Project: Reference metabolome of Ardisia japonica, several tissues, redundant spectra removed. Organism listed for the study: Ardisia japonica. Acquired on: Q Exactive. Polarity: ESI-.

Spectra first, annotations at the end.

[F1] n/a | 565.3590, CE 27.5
[pico m/z 57.0345, int. 2; pico m/z 59.0138, int. 37 = C2H3O2-; pico m/z 61.9883, int. 7; pico m/z 71.0137, int. 18 = C3H3O2-; pico m/z 73.0294, int. 8 = C3H5O2-; pico m/z 83.0138, int. 4 = C4H3O2-; pico m/z 85.0294, int. 11 = C4H5O2-; pico m/z 99.0087, int. 3; pico m/z 101.0243, int. 15 = C4H5O3-; pico m/z 111.0087, int. 2; pico m/z 113.0244, int. 8 = C5H5O3-; pico m/z 125.0244, int. 12 = C6H5O3-; pico m/z 141.0175, int. 3; pico m/z 161.0455, int. 4 = C6H9O5-; pico m/z 169.0143, int. 11 = C7H5O5-; pico m/z 343.2840, int. 6; pico m/z 505.3381, int. 100 = C26H49O9- (C2H4O2 lost); pico m/z 506.3398, int. 4]
[F2] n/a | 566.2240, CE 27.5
[pico m/z 59.0138, int. 20 = C2H3O2-; pico m/z 61.9884, int. 10; pico m/z 71.0138, int. 10 = C3H3O2-; pico m/z 73.0293, int. 4; pico m/z 85.0293, int. 5 = C4H5O2-; pico m/z 89.0244, int. 5 = C3H5O3-; pico m/z 101.0244, int. 10 = C4H5O3-; pico m/z 113.0244, int. 4; pico m/z 121.0296, int. 7 = C7H5O2-; pico m/z 122.0374, int. 9; pico m/z 125.0244, int. 4; pico m/z 147.0455, int. 3; pico m/z 165.0553, int. 13 = C9H9O3-; pico m/z 179.0713, int. 4; pico m/z 343.1546, int. 4; pico m/z 346.1407, int. 5; pico m/z 361.1655, int. 45 = C20H25O6-; pico m/z 523.2183, int. 100 = C26H35O11- (HNCO lost)]
[F3] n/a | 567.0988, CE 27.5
[pico m/z 60.9930, int. 16 = CHO3-; pico m/z 88.9880, int. 100 = C2HO4-; pico m/z 91.0190, int. 3; pico m/z 109.0294, int. 4; pico m/z 135.0088, int. 7; pico m/z 153.0193, int. 11 = C7H5O4-]
[F4] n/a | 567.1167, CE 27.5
[pico m/z 59.0138, int. 3; pico m/z 88.9881, int. 4; pico m/z 107.0140, int. 2; pico m/z 163.0036, int. 3; pico m/z 185.0609, int. 4; pico m/z 187.0402, int. 4 = C11H7O3-; pico m/z 211.0396, int. 2 = C13H7O3-; pico m/z 213.0550, int. 2 = C13H9O3-; pico m/z 227.0351, int. 3; pico m/z 229.0505, int. 13 = C13H9O4-; pico m/z 241.0501, int. 2 = C14H9O4-; pico m/z 255.0295, int. 2; pico m/z 257.0457, int. 6 = C14H9O5-; pico m/z 285.0403, int. 100 = C15H9O6-; pico m/z 286.0441, int. 2; pico m/z 301.0351, int. 2; pico m/z 567.1141, int. 6 = C28H23O13- (precursor)]
[F5] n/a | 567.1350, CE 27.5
[pico m/z 59.0138, int. 55 = C2H3O2-; pico m/z 61.9883, int. 14; pico m/z 71.0138, int. 18 = C3H3O2-; pico m/z 75.0088, int. 9 = C2H3O3-; pico m/z 85.0294, int. 15 = C4H5O2-; pico m/z 88.9881, int. 13 = C2HO4-; pico m/z 99.0088, int. 10 = C4H3O3-; pico m/z 101.0243, int. 7 = C4H5O3-; pico m/z 103.0040, int. 11 = C3H3O4-; pico m/z 103.0149, int. 26; pico m/z 113.0245, int. 11 = C5H5O3-; pico m/z 123.0452, int. 57 = C7H7O2-; pico m/z 151.0034, int. 7; pico m/z 167.0348, int. 95 = C8H7O4-; pico m/z 225.0770, int. 7 = C11H13O5-; pico m/z 399.0927, int. 10 = C17H19O11-; pico m/z 417.1043, int. 21 = C17H21O12-; pico m/z 567.1353, int. 100 = C25H27O15- (precursor)]
[F6] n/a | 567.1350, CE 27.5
[pico m/z 59.0138, int. 3; pico m/z 71.0138, int. 2; pico m/z 91.0189, int. 4; pico m/z 108.0217, int. 51 = C6H4O2-•; pico m/z 109.0295, int. 24 = C6H5O2-; pico m/z 123.0452, int. 15 = C7H7O2-; pico m/z 152.0115, int. 100 = C7H4O4-•; pico m/z 153.0193, int. 22 = C7H5O4-; pico m/z 163.0399, int. 3; pico m/z 167.0349, int. 20 = C8H7O4-; pico m/z 399.0930, int. 19 = C17H19O11-; pico m/z 417.1038, int. 10 = C17H21O12-; pico m/z 567.1350, int. 93 = C25H27O15- (precursor)]
[F7] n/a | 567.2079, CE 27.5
[pico m/z 59.0138, int. 66 = C2H3O2-; pico m/z 71.0138, int. 44 = C3H3O2-; pico m/z 89.0245, int. 41 = C3H5O3-; pico m/z 101.0244, int. 12 = C4H5O3-; pico m/z 108.0220, int. 16 = C6H4O2-•; pico m/z 136.0167, int. 49 = C7H4O3-•; pico m/z 151.0400, int. 100 = C8H7O3-; pico m/z 152.0116, int. 24 = C7H4O4-•; pico m/z 166.0270, int. 19 = C8H6O4-•; pico m/z 175.0760, int. 17 = C11H11O2-; pico m/z 181.0508, int. 43 = C9H9O4-; pico m/z 309.1119, int. 16; pico m/z 327.1238, int. 65 = C19H19O5-; pico m/z 339.1237, int. 14 = C20H19O5-; pico m/z 369.1573, int. 31; pico m/z 387.1467, int. 24; pico m/z 405.2128, int. 15; pico m/z 507.1883, int. 12 = C25H31O11- (C2H4O2 lost)]
[F8] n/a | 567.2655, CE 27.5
[pico m/z 59.0138, int. 18 = C2H3O2-; pico m/z 71.0138, int. 16 = C3H3O2-; pico m/z 73.0294, int. 5 = C3H5O2-; pico m/z 83.0138, int. 4 = C4H3O2-; pico m/z 85.0295, int. 7 = C4H5O2-; pico m/z 89.0245, int. 5 = C3H5O3-; pico m/z 95.0139, int. 2 = C5H3O2-; pico m/z 96.9600, int. 2; pico m/z 99.0087, int. 2 = C4H3O3-; pico m/z 99.0452, int. 4 = C5H7O2-; pico m/z 101.0244, int. 13 = C4H5O3-; pico m/z 113.0245, int. 6 = C5H5O3-; pico m/z 161.0453, int. 2 = C6H9O5-; pico m/z 243.1594, int. 2 = C13H23O4-; pico m/z 387.2024, int. 7 = C19H31O8-; pico m/z 405.1557, int. 2; pico m/z 405.2117, int. 14; pico m/z 567.2656, int. 100 = C25H43O14- (precursor)]
[F9] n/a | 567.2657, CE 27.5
[pico m/z 59.0138, int. 15 = C2H3O2-; pico m/z 71.0138, int. 15 = C3H3O2-; pico m/z 73.0294, int. 3 = C3H5O2-; pico m/z 83.0139, int. 3 = C4H3O2-; pico m/z 85.0295, int. 6 = C4H5O2-; pico m/z 89.0244, int. 3 = C3H5O3-; pico m/z 101.0244, int. 8 = C4H5O3-; pico m/z 113.0245, int. 4 = C5H5O3-; pico m/z 125.0242, int. 3 = C6H5O3-; pico m/z 129.0924, int. 2 = C7H13O2-; pico m/z 150.0324, int. 2; pico m/z 165.0555, int. 2 = C9H9O3-; pico m/z 195.0657, int. 2 = C10H11O4-; pico m/z 243.1603, int. 6 = C13H23O4-; pico m/z 387.2028, int. 4 = C19H31O8-; pico m/z 405.2125, int. 27 = C19H33O9-; pico m/z 521.2039, int. 3; pico m/z 567.2654, int. 100 = C25H43O14- (precursor)]
[F10] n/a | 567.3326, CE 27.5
[pico m/z 97.0660, int. 5 = C6H9O-; pico m/z 108.0216, int. 5 = C6H4O2-•; pico m/z 124.0167, int. 7 = C6H4O3-•; pico m/z 135.0448, int. 3 = C8H7O2-; pico m/z 150.0318, int. 3; pico m/z 175.0394, int. 4 = C10H7O3-; pico m/z 177.0558, int. 5 = C10H9O3-; pico m/z 189.0552, int. 5 = C11H9O3-; pico m/z 203.0707, int. 4 = C12H11O3-; pico m/z 437.2318, int. 7; pico m/z 454.2357, int. 12 = C27H34O6-•; pico m/z 455.2432, int. 22 = C27H35O6-; pico m/z 469.2586, int. 15 = C28H37O6- (C6H10O lost); pico m/z 470.2673, int. 44 = C28H38O6-•; pico m/z 509.2913, int. 39 = C31H41O6- (C3H6O lost); pico m/z 535.3062, int. 5 = C33H43O6- (CH4O lost); pico m/z 552.3086, int. 5 = C33H44O7-•; pico m/z 567.3318, int. 100 = C34H47O7- (precursor)]
[F11] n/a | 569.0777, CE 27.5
[pico m/z 60.9929, int. 4 = CHO3-; pico m/z 88.9880, int. 24 = C2HO4-; pico m/z 124.0166, int. 4; pico m/z 125.0245, int. 5 = C6H5O3-; pico m/z 168.0056, int. 2; pico m/z 169.0140, int. 6 = C7H5O5-; pico m/z 192.0063, int. 33; pico m/z 193.0140, int. 47 = C9H5O5-; pico m/z 194.0215, int. 4; pico m/z 207.0295, int. 9 = C10H7O5-; pico m/z 211.0244, int. 7 = C9H7O6-; pico m/z 234.0167, int. 5; pico m/z 235.0242, int. 5 = C11H7O6-; pico m/z 249.0401, int. 3; pico m/z 271.0457, int. 3; pico m/z 313.0559, int. 4; pico m/z 479.0829, int. 100 = C21H19O13- (C2H2O4 lost); pico m/z 480.0856, int. 3]
[F12] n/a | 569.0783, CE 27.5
[pico m/z 59.0137, int. 3; pico m/z 60.9930, int. 5 = CHO3-; pico m/z 88.9881, int. 24 = C2HO4-; pico m/z 96.9601, int. 7; pico m/z 124.0169, int. 4; pico m/z 125.0244, int. 8 = C6H5O3-; pico m/z 169.0142, int. 7 = C7H5O5-; pico m/z 171.1029, int. 7; pico m/z 192.0064, int. 33; pico m/z 193.0141, int. 50 = C9H5O5-; pico m/z 194.0215, int. 3; pico m/z 207.0298, int. 11 = C10H7O5-; pico m/z 211.0247, int. 7 = C9H7O6-; pico m/z 234.0169, int. 4; pico m/z 235.0242, int. 5 = C11H7O6-; pico m/z 312.0486, int. 3; pico m/z 416.9674, int. 5; pico m/z 479.0830, int. 100 = C21H19O13- (C2H2O4 lost)]
[F13] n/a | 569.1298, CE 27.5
[pico m/z 57.0345, int. 5 = C3H5O-; pico m/z 93.0345, int. 16 = C6H5O-; pico m/z 107.0139, int. 6; pico m/z 125.0244, int. 35 = C6H5O3-; pico m/z 137.0244, int. 29 = C7H5O3-; pico m/z 149.0244, int. 5 = C8H5O3-; pico m/z 151.0036, int. 19; pico m/z 153.0193, int. 5 = C7H5O4-; pico m/z 173.0608, int. 4 = C11H9O2-; pico m/z 176.0113, int. 4; pico m/z 178.9984, int. 9; pico m/z 215.0709, int. 4 = C13H11O3-; pico m/z 225.0561, int. 4; pico m/z 241.0503, int. 4; pico m/z 259.0609, int. 45 = C14H11O5-; pico m/z 269.0453, int. 100 = C15H9O5-; pico m/z 287.0559, int. 31 = C15H11O6-; pico m/z 569.1286, int. 25 = C28H25O13- (precursor)]
[F14] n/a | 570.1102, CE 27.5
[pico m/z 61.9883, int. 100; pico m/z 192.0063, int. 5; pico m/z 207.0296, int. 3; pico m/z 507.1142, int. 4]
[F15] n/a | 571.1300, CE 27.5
[pico m/z 108.0217, int. 56 = C6H4O2-•; pico m/z 109.0296, int. 11 = C6H5O2-; pico m/z 152.0114, int. 52 = C7H4O4-•; pico m/z 153.0193, int. 22 = C7H5O4-; pico m/z 285.0615, int. 100 = C12H13O8-; pico m/z 286.0635, int. 2]
[F16] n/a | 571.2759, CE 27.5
[pico m/z 59.0138, int. 81 = C2H3O2-; pico m/z 61.9883, int. 28; pico m/z 71.0138, int. 41 = C3H3O2-; pico m/z 73.0294, int. 13 = C3H5O2-; pico m/z 85.0294, int. 20 = C4H5O2-; pico m/z 87.0087, int. 6 = C3H3O3-; pico m/z 89.0243, int. 22 = C3H5O3-; pico m/z 101.0244, int. 31 = C4H5O3-; pico m/z 113.0246, int. 22 = C5H5O3-; pico m/z 119.0349, int. 7 = C4H7O4-; pico m/z 125.0246, int. 17 = C6H5O3-; pico m/z 137.0249, int. 8 = C7H5O3-; pico m/z 161.0457, int. 23 = C6H9O5-; pico m/z 179.0562, int. 7 = C6H11O6-; pico m/z 349.2023, int. 12 = C20H29O5-; pico m/z 511.2548, int. 100 = C26H39O10- (C2H4O2 lost); pico m/z 512.2559, int. 5; pico m/z 571.2769, int. 9 = C28H43O12- (precursor)]
[F17] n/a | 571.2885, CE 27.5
[pico m/z 61.9880, int. 2; pico m/z 78.9590, int. 55 = O3P-; pico m/z 96.9696, int. 13 = H2O4P-; pico m/z 152.9959, int. 54 = C3H6O5P-; pico m/z 223.0006, int. 1; pico m/z 241.0118, int. 28 = C6H10O8P-; pico m/z 255.2328, int. 70 = C16H31O2-; pico m/z 315.0478, int. 6 = C9H16O10P-; pico m/z 391.2256, int. 5 = C19H36O6P-; pico m/z 571.2879, int. 100 = C25H48O12P- (precursor)]
[F18] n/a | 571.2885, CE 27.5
[pico m/z 78.9590, int. 60 = O3P-; pico m/z 96.9696, int. 14 = H2O4P-; pico m/z 152.9958, int. 55 = C3H6O5P-; pico m/z 223.0011, int. 2; pico m/z 241.0118, int. 27 = C6H10O8P-; pico m/z 255.2330, int. 69 = C16H31O2-; pico m/z 256.2364, int. 2; pico m/z 315.0481, int. 9 = C9H16O10P-; pico m/z 391.2244, int. 5 = C19H36O6P-; pico m/z 571.2886, int. 100 = C25H48O12P- (precursor)]
[F19] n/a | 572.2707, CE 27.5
[pico m/z 59.0138, int. 96 = C2H3O2-; pico m/z 61.9883, int. 12; pico m/z 71.0138, int. 57 = C3H3O2-; pico m/z 73.0295, int. 17 = C3H5O2-; pico m/z 85.0294, int. 12 = C4H5O2-; pico m/z 89.0245, int. 79 = C3H5O3-; pico m/z 99.0088, int. 27 = C4H3O3-; pico m/z 101.0244, int. 43 = C4H5O3-; pico m/z 113.0244, int. 18 = C5H5O3-; pico m/z 125.0242, int. 22 = C6H5O3-; pico m/z 131.0351, int. 16 = C5H7O4-; pico m/z 149.0456, int. 68 = C5H9O5-; pico m/z 161.0460, int. 8 = C6H9O5-; pico m/z 191.0567, int. 12 = C7H11O6-; pico m/z 251.0773, int. 9 = C9H15O8-; pico m/z 293.0884, int. 8 = C11H17O9-; pico m/z 397.2234, int. 11 = C21H33O7-; pico m/z 529.2657, int. 100 = C26H41O11- (HNCO lost)]
[F20] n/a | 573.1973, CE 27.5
[pico m/z 61.9883, int. 7; pico m/z 125.0244, int. 40 = C6H5O3-; pico m/z 161.0244, int. 13 = C9H5O3-; pico m/z 164.0114, int. 6; pico m/z 179.0712, int. 7 = C10H11O3-; pico m/z 190.0272, int. 7; pico m/z 192.0064, int. 100; pico m/z 193.0141, int. 20 = C9H5O5-; pico m/z 194.0219, int. 9; pico m/z 207.0297, int. 87 = C10H7O5-; pico m/z 223.0972, int. 11 = C12H15O4-; pico m/z 234.0168, int. 24 = C11H6O6-•; pico m/z 249.0402, int. 25 = C12H9O6-; pico m/z 309.0616, int. 13 = C14H13O8-; pico m/z 312.0486, int. 8; pico m/z 327.0720, int. 30 = C14H15O9-; pico m/z 385.1290, int. 15 = C21H21O7-; pico m/z 573.1965, int. 23 = C29H33O12- (precursor)]

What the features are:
F1 (565.3590): Composition C28H53O11-; not identified further. Confidence 0.98.
F2 (566.2240): Ion formula probably C27H36NO12-. Confidence 0.51.
F3 (567.0988): Level 4: C24H24O16 | [M-H]-.
F4 (567.1167): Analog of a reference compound (O=C(C=Cc1ccc(O)cc1)OCC1OC(Oc2ccc3c(=O)cc(-c4ccc(O)c(O)c4)oc3c2O)C(O)C(O)C1O); mass difference -26.0157, -C2H2. So [M-H]- of C28H24O13. The link is tentative.
F5 (567.1350): Composition C25H27O15-; not identified further.
F6 (567.1350): C25H27O15-; most likely C25H28O15 as [M-H]-. No structure assigned. Confidence 0.99.
Candidates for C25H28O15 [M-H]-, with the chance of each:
  COc1cc(C(=O)OCC2(O)COC(OC3C(Oc4ccc(O)c(C(=O)O)c4)OCC(O)C3O)C2O)ccc1O 0.47
  none of these 0.53
F7 (567.2079): Composition C27H35O13-; not identified further.
F8 (567.2655): C25H43O14-; most likely C25H44O14 as [M-H]-. No structure assigned. Confidence 0.93.
F9 (567.2657): C25H43O14-; most likely C25H44O14 as [M-H]-. No structure assigned.
F10 (567.3326): Ion formula probably C34H47O7-. Confidence 0.85.
F11 (569.0777): Formula only (level 4): C23H22O17, [M-H]-.
F12 (569.0783): Formula C23H22O17 ([M-H]-), rings plus double bonds: 13. No structure assigned.
F13 (569.1298): C28H25O13-; most likely C28H26O13 as [M-H]-. No structure assigned. Confidence 0.99.
F14 (570.1102): Formula only (level 4): ion C23H24NO16-; adduct uncertain.
F15 (571.1300): Composition C24H27O16-; not identified further. Likely class: Organooxygen compounds. Confidence 0.92.
F16 (571.2759): Composition C28H43O12-; not identified further.
F17 (571.2885): LPI 16:0, C25H49O12P, [M-H]-; lysophosphatidylinositol by its class-specific fragments.
F18 (571.2885): lysophosphatidylinositol; LPI 16:0; C25H49O12P; [M-H]-.
F19 (572.2707): Ion formula probably C27H42NO12-.
F20 (573.1973): C29H33O12-; most likely C29H34O12 as [M-H]-. No structure assigned.
